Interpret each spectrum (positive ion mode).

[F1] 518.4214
210.185 100 C13H24NO+
291.232 33 C19H31O2+
85.101 11 C6H13+
165.091 10 C10H13O2+
247.206 9 C17H27O+
95.086 7 C7H11+
109.101 4 C8H13+
147.080 4 C10H11O+
121.065 4
93.070 3
Annotation: Tentative composition C32H56NO4+. Estimated probability 0.68. tR 11.7 min.

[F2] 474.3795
225.185 100 C14H25O2+
207.175 81 C14H23O+
189.164 68 C14H21+
197.190 58 C13H25O+
109.101 40 C8H13+
95.086 39 C7H11+
257.211 38 C15H29O3+
81.070 26 C6H9+
123.117 26 C9H15+
173.117 25 C9H17O3+
Annotation: Ion formula C26H52NO6+; adduct and structure open. Estimated probability 0.99. tR 11.7 min.

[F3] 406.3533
151.097 100 C6H15O4+
89.060 77
179.092 23 C7H15O5+
85.102 20 C6H13+
361.330 11
149.024 10
161.081 9 C7H13O4+
133.086 7
109.101 6 C8H13+
107.071 6 C4H11O3+
Annotation: Tentative composition C22H48NO5+. Estimated probability 0.80. tR 11.8 min.

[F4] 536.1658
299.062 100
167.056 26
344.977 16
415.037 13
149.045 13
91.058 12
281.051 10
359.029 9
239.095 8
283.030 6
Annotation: Not annotated. tR 11.8 min.

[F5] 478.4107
89.060 100
137.096 64 C9H13O+
215.165 43 C12H23O3+
109.101 38 C8H13+
85.101 37 C6H13+
229.217 36 C14H29O2+
200.165 30 C11H22NO2+
95.086 27 C7H11+
139.112 27 C9H15O+
185.154 26 C11H21O2+
Annotation: Ion formula C26H56NO6+; adduct and structure open. Estimated probability 0.96. tR 11.8 min.

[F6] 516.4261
173.117 100 C9H17O3+
299.258 91 C18H35O3+
109.101 85 C8H13+
201.149 58 C11H21O3+
155.107 50 C9H15O2+
281.248 48 C18H33O2+
83.086 39 C6H11+
81.070 39 C6H9+
263.237 38 C18H31O+
97.101 34 C7H13+
Annotation: Ion C29H58NO6+, likely [M+NH4]+ of C29H54O6; structure open. Estimated probability 0.95. tR 11.9 min.

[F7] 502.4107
313.273 100 C19H37O3+
467.373 16 C28H51O5+
109.101 11 C8H13+
95.086 10 C7H11+
217.144 8 C11H21O4+
81.070 6 C6H9+
85.101 5 C6H13+
83.086 3
173.117 2
229.143 2
Annotation: Tentative composition C28H56NO6+. tR 12.0 min.

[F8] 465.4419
210.186 100 C13H24NO+
227.212 19 C13H27N2O+
210.959 11
81.070 2
95.086 2
465.441 2 precursor
448.416 1
191.180 1
Annotation: Ion formula C29H57N2O2+; adduct and structure open. Estimated probability 0.96. tR 12.0 min.

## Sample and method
Acquired on: Q-Exactive
Method: Q-Exactive LC-MS/MS
Run type: blank
Study: DOM Scripps Pier - 02162016
Tags: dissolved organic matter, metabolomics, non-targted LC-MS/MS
